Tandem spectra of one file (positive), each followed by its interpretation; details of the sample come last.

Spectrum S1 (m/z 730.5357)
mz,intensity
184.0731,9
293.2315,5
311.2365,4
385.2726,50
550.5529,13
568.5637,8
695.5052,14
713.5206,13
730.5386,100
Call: Head-group and chain ions give diacylglycerol: DG 22:6_22:6, C47H68O5, [M+NH4]+. Elutes at 417 s.
Peak assignments: m/z 730.5386 C47H72NO5+ precursor; m/z 695.5052 C47H67O4+ (H2O + NH3 lost); m/z 385.2726 C25H37O3+; m/z 311.2365 C22H31O+; m/z 293.2315 C15H33O5+

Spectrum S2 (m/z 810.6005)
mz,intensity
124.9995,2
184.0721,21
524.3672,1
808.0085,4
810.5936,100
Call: Level 3: PC 38:4 | C46H84NO8P | [M+H]+. Elutes at 421 s.
Peak assignments: m/z 810.5936 C46H85NO8P+ precursor; m/z 524.3672 C26H55NO7P+; m/z 184.0721 C5H15NO4P+; m/z 124.9995 C2H6O4P+

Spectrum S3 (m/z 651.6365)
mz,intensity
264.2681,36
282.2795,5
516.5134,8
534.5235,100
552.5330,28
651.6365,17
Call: [M+NH4]+ of Cer 41:2;O2, C41H79NO3. Elutes at 428 s.
Peak assignments: m/z 651.6365 C41H83N2O3+ precursor; m/z 552.5330 C35H70NO3+ (C6H13N lost); m/z 534.5235 C35H68NO2+ (C6H15NO lost); m/z 282.2795 C18H36NO+; m/z 264.2681 C18H34N+

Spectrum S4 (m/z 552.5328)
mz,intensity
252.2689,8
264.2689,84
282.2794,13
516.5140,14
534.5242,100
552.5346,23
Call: Head-group and chain ions give ceramide: Cer 18:1;O2/17:0, C35H69NO3, [M+H]+. Co-elutes with S3, which gives this ion as a fragment: possibly formed in the source. Elutes at 430 s.
Peak assignments: m/z 552.5346 C35H70NO3+ precursor; m/z 534.5242 C35H68NO2+ (H2O lost); m/z 516.5140 C35H66NO+ (2 H2O lost); m/z 282.2794 C18H36NO+; m/z 264.2689 C18H34N+; m/z 252.2689 C17H34N+

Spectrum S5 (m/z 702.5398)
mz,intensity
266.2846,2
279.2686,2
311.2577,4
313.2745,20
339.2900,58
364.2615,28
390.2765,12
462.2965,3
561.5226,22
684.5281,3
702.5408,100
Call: C39H77NO7P+; most likely C39H76NO7P as [M+H]+. No structure assigned. Class: Glycerophospholipids. Elutes at 431 s.
Peak assignments: m/z 702.5408 C39H77NO7P+ precursor; m/z 684.5281 C39H75NO6P+ (H2O lost); m/z 561.5226 C37H69O3+ (C2H8NO4P lost); m/z 462.2965 C23H45NO6P+; m/z 390.2765 C20H41NO4P+; m/z 339.2900 C21H39O3+; m/z 313.2745 C19H37O3+; m/z 311.2577 C19H35O3+; m/z 279.2686 C19H35O+; m/z 266.2846 C18H36N+

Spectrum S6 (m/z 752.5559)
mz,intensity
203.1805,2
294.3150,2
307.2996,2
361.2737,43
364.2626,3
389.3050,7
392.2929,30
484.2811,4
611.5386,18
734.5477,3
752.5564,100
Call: [M+H]+ of PE O-38:5, C43H78NO7P. Elutes at 431 s.
Peak assignments: m/z 752.5564 C43H79NO7P+ precursor; m/z 734.5477 C43H77NO6P+ (H2O lost); m/z 611.5386 C41H71O3+ (C2H8NO4P lost); m/z 484.2811 C25H43NO6P+; m/z 389.3050 C25H41O3+; m/z 361.2737 C23H37O3+; m/z 307.2996 C21H39O+; m/z 294.3150 C20H40N+; m/z 203.1805 C15H23+

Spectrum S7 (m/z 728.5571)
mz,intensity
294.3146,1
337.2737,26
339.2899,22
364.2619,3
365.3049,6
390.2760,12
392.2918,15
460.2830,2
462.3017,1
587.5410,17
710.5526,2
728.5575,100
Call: C41H79NO7P+; most likely C41H78NO7P as [M+H]+. No structure assigned. Class: Glycerophospholipids. Elutes at 437 s.
Peak assignments: m/z 728.5575 C41H79NO7P+ precursor; m/z 710.5526 C41H77NO6P+ (H2O lost); m/z 587.5410 C39H71O3+ (C2H8NO4P lost); m/z 460.2830 C23H43NO6P+; m/z 365.3049 C23H41O3+; m/z 339.2899 C21H39O3+; m/z 337.2737 C21H37O3+; m/z 294.3146 C20H40N+

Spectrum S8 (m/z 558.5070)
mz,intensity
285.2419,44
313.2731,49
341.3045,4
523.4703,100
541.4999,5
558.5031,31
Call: [M+NH4]+ of DG 14:0_16:0, C33H64O5 (rule-based lipid annotation). Elutes at 440 s.
Peak assignments: m/z 558.5031 C33H68NO5+ precursor; m/z 523.4703 C33H63O4+ (H2O + NH3 lost); m/z 341.3045 C21H41O3+; m/z 313.2731 C19H37O3+; m/z 285.2419 C17H33O3+

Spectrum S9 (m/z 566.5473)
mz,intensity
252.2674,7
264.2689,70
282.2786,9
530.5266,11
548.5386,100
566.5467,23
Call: Head-group and chain ions give ceramide: Cer 18:1;O2/18:0, C36H71NO3, [M+H]+. Elutes at 440 s.
Peak assignments: m/z 566.5467 C36H72NO3+ precursor; m/z 548.5386 C36H70NO2+ (H2O lost); m/z 530.5266 C36H68NO+ (2 H2O lost); m/z 282.2786 C18H36NO+; m/z 264.2689 C18H34N+; m/z 252.2674 C17H34N+

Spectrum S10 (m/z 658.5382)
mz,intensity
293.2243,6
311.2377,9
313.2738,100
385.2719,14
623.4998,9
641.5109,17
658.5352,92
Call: DG 16:0_22:6, C41H68O5, [M+NH4]+; diacylglycerol by its class-specific fragments. Elutes at 440 s.
Peak assignments: m/z 658.5352 C41H72NO5+ precursor; m/z 641.5109 C41H69O5+ (NH3 lost); m/z 623.4998 C41H67O4+ (H2O + NH3 lost); m/z 385.2719 C25H37O3+; m/z 313.2738 C19H37O3+; m/z 311.2377 C22H31O+; m/z 293.2243 C22H29+

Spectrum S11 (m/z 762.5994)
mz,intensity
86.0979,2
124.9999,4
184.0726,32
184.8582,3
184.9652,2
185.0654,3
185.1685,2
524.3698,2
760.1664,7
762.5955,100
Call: PC 34:0, C42H84NO8P, [M+H]+; phosphatidylcholine by its class-specific fragments. Sum composition; the individual chains are not resolved. Elutes at 442 s.
Peak assignments: m/z 762.5955 C42H85NO8P+ precursor; m/z 524.3698 C26H55NO7P+; m/z 184.0726 C5H15NO4P+; m/z 124.9999 C2H6O4P+

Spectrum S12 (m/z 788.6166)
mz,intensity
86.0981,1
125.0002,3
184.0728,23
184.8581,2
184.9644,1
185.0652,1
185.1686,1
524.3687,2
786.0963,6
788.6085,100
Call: phosphatidylcholine; PC 36:1; C44H86NO8P; [M+H]+. Only the total of carbons and double bonds is known. Elutes at 446 s.
Peak assignments: m/z 788.6085 C44H87NO8P+ precursor; m/z 524.3687 C26H55NO7P+; m/z 184.0728 C5H15NO4P+; m/z 125.0002 C2H6O4P+

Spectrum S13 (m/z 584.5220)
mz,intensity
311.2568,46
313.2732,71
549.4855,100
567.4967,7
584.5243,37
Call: Level 3: DG 16:0_16:1 | C35H66O5 | [M+NH4]+. Chain lengths come from the fragments; sn-positions and double-bond positions are open. Elutes at 447 s.
Peak assignments: m/z 584.5243 C35H70NO5+ precursor; m/z 567.4967 C35H67O5+ (NH3 lost); m/z 549.4855 C35H65O4+ (H2O + NH3 lost); m/z 313.2732 C19H37O3+; m/z 311.2568 C19H35O3+

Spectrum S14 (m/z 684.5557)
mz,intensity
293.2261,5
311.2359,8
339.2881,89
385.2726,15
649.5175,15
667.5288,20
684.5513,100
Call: Fragments are those of a diacylglycerol. Mass fits DG 18:1_22:6, C43H70O5, as [M+NH4]+. Elutes at 451 s.
Peak assignments: m/z 684.5513 C43H74NO5+ precursor; m/z 667.5288 C43H71O5+ (NH3 lost); m/z 649.5175 C43H69O4+ (H2O + NH3 lost); m/z 385.2726 C25H37O3+; m/z 339.2881 C21H39O3+; m/z 311.2359 C22H31O+; m/z 293.2261 C22H29+

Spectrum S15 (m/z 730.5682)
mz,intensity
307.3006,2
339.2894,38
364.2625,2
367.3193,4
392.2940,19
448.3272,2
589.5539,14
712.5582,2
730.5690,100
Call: C41H81NO7P+; most likely C41H80NO7P as [M+H]+. No structure assigned. Class: Glycerophospholipids. Elutes at 455 s.
Peak assignments: m/z 730.5690 C41H81NO7P+ precursor; m/z 712.5582 C41H79NO6P+ (H2O lost); m/z 589.5539 C39H73O3+ (C2H8NO4P lost); m/z 367.3193 C23H43O3+; m/z 339.2894 C21H39O3+; m/z 307.3006 C21H39O+

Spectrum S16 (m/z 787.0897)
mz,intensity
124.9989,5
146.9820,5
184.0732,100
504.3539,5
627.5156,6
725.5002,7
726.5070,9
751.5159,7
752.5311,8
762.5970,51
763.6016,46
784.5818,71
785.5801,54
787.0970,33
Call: No annotation. Elutes at 456 s.

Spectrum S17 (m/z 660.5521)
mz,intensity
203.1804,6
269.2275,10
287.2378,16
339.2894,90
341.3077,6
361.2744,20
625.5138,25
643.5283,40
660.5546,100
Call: Level 3: DG 18:1_20:4 | C41H70O5 | [M+NH4]+. Elutes at 458 s.
Peak assignments: m/z 660.5546 C41H74NO5+ precursor; m/z 643.5283 C41H71O5+ (NH3 lost); m/z 361.2744 C23H37O3+; m/z 339.2894 C21H39O3+; m/z 287.2378 C20H31O+; m/z 269.2275 C20H29+; m/z 203.1804 C15H23+

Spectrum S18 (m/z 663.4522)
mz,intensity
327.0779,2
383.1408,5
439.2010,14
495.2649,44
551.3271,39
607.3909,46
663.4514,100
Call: Putatively Tris(2,4-di-tert-butylphenyl)phosphate (C42H63O4P, [M+H]+): CC(C)(C)c1ccc(OP(=O)(Oc2ccc(C(C)(C)C)cc2C(C)(C)C)Oc2ccc(C(C)(C)C)cc2C(C)(C)C)c(C(C)(C)C)c1. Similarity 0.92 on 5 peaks. Elutes at 458 s.
Peak assignments: m/z 663.4514 C42H64O4P+ precursor; m/z 607.3909 C38H56O4P+ (C4H8 lost); m/z 551.3271 C34H48O4P+ (C8H16 lost); m/z 495.2649 C30H40O4P+ (C12H24 lost); m/z 439.2010 C26H32O4P+; m/z 383.1408 C22H24O4P+

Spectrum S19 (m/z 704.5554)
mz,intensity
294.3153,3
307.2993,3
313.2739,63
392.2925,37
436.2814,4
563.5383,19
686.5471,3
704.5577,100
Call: C39H79NO7P+; most likely C39H78NO7P as [M+H]+. No structure assigned. Class: Glycerophospholipids. Elutes at 461 s.
Peak assignments: m/z 704.5577 C39H79NO7P+ precursor; m/z 686.5471 C39H77NO6P+ (H2O lost); m/z 563.5383 C37H71O3+ (C2H8NO4P lost); m/z 436.2814 C21H43NO6P+; m/z 392.2925 C20H43NO4P+; m/z 313.2739 C19H37O3+; m/z 307.2993 C21H39O+; m/z 294.3153 C20H40N+

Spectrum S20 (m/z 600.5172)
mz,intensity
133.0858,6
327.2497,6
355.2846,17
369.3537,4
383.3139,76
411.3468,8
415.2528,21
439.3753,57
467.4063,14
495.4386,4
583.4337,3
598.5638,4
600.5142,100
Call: [M+NH4]+ of TG 32:0, C35H66O6 (rule-based lipid annotation). Sum composition; the individual chains are not resolved. Elutes at 466 s.
Peak assignments: m/z 600.5142 C35H70NO6+ precursor; m/z 495.4386 C31H59O4+ (C4H11NO2 lost); m/z 467.4063 C29H55O4+ (C6H15NO2 lost); m/z 439.3753 C27H51O4+ (C8H19NO2 lost); m/z 411.3468 C25H47O4+ (C10H23NO2 lost); m/z 383.3139 C23H43O4+; m/z 355.2846 C21H39O4+

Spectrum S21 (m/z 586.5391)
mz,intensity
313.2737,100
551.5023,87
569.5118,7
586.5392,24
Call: diacylglycerol; DG 16:0_16:0; C35H68O5; [M+NH4]+. Branching and the place of the chain on the backbone are not determined. Elutes at 471 s.
Peak assignments: m/z 586.5392 C35H72NO5+ precursor; m/z 569.5118 C35H69O5+ (NH3 lost); m/z 551.5023 C35H67O4+ (H2O + NH3 lost); m/z 313.2737 C19H37O3+

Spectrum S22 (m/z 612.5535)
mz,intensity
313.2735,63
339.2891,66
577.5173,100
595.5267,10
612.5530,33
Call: diacylglycerol; DG 16:0_18:1; C37H70O5; [M+NH4]+. Elutes at 476 s.
Peak assignments: m/z 612.5530 C37H74NO5+ precursor; m/z 595.5267 C37H71O5+ (NH3 lost); m/z 577.5173 C37H69O4+ (H2O + NH3 lost); m/z 339.2891 C21H39O3+; m/z 313.2735 C19H37O3+

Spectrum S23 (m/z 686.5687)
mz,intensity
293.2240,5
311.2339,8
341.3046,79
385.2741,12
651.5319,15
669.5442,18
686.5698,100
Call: diacylglycerol; DG 18:0_22:6; C43H72O5; [M+NH4]+. Elutes at 480 s.
Peak assignments: m/z 686.5698 C43H76NO5+ precursor; m/z 669.5442 C43H73O5+ (NH3 lost); m/z 651.5319 C43H71O4+ (H2O + NH3 lost); m/z 385.2741 C25H37O3+; m/z 341.3046 C21H41O3+; m/z 293.2240 C22H29+

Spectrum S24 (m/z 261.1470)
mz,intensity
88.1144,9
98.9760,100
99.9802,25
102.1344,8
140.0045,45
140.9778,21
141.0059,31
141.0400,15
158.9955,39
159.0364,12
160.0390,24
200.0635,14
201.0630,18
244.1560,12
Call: Unknown. Elutes at 480 s.

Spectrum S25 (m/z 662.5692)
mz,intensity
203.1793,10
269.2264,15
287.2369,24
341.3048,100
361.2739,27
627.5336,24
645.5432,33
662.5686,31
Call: Lipid: DG 18:0_20:4 (C41H72O5, [M+NH4]+). Elutes at 482 s.
Peak assignments: m/z 662.5686 C41H76NO5+ precursor; m/z 645.5432 C41H73O5+ (NH3 lost); m/z 627.5336 C41H71O4+ (H2O + NH3 lost); m/z 361.2739 C23H37O3+; m/z 341.3048 C21H41O3+; m/z 287.2369 C20H31O+; m/z 269.2264 C20H29+; m/z 203.1793 C15H23+

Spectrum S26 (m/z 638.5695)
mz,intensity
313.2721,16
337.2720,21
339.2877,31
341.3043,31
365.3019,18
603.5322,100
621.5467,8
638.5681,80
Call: Fragments are those of a diacylglycerol. Mass fits DG 36:2, C39H72O5, as [M+NH4]+. Elutes at 483 s.
Peak assignments: m/z 638.5681 C39H76NO5+ precursor; m/z 621.5467 C39H73O5+ (NH3 lost); m/z 603.5322 C39H71O4+ (H2O + NH3 lost); m/z 341.3043 C21H41O3+; m/z 339.2877 C21H39O3+; m/z 337.2720 C21H37O3+; m/z 313.2721 C19H37O3+

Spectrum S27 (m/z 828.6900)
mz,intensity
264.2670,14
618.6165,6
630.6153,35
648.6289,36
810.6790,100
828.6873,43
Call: C48H94NO9+; most likely C48H93NO9 as [M+H]+. No structure assigned. Class: Sphingolipids. Elutes at 491 s.
Peak assignments: m/z 828.6873 C48H94NO9+ precursor; m/z 810.6790 C48H92NO8+ (H2O lost); m/z 648.6289 C42H82NO3+ (C6H12O6 lost); m/z 630.6153 C42H80NO2+ (C6H14O7 lost); m/z 618.6165 C41H80NO2+; m/z 264.2670 C18H34N+

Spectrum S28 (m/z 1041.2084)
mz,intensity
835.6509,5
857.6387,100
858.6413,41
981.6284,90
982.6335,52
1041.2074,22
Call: Unknown. Elutes at 495 s.

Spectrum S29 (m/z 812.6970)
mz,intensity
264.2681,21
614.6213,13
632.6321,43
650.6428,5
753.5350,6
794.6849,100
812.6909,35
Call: C48H94NO8+; most likely C48H93NO8 as [M+H]+. No structure assigned. Class: Sphingolipids. Elutes at 499 s.
Peak assignments: m/z 812.6909 C48H94NO8+ precursor; m/z 794.6849 C48H92NO7+ (H2O lost); m/z 650.6428 C42H84NO3+ (C6H10O5 lost); m/z 632.6321 C42H82NO2+ (C6H12O6 lost); m/z 614.6213 C42H80NO+ (C6H14O7 lost); m/z 264.2681 C18H34N+

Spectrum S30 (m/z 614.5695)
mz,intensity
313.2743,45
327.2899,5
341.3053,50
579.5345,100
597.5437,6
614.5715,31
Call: Head-group and chain ions give diacylglycerol: DG 16:0_18:0, C37H72O5, [M+NH4]+. Elutes at 501 s.
Peak assignments: m/z 614.5715 C37H76NO5+ precursor; m/z 597.5437 C37H73O5+ (NH3 lost); m/z 579.5345 C37H71O4+ (H2O + NH3 lost); m/z 341.3053 C21H41O3+; m/z 327.2899 C20H39O3+; m/z 313.2743 C19H37O3+

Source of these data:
Organism: Mus musculus
Study design: Lipidomics of plasma, kidney, sciatic nerve and retina from control (db/m) and diabetic (db/db) mice. The study compares diabetic with control animals within each tissue to look at microvascular complications.
Material: retina
Enos background: +/+
Genotype: db/db
Health: diabetic
Project: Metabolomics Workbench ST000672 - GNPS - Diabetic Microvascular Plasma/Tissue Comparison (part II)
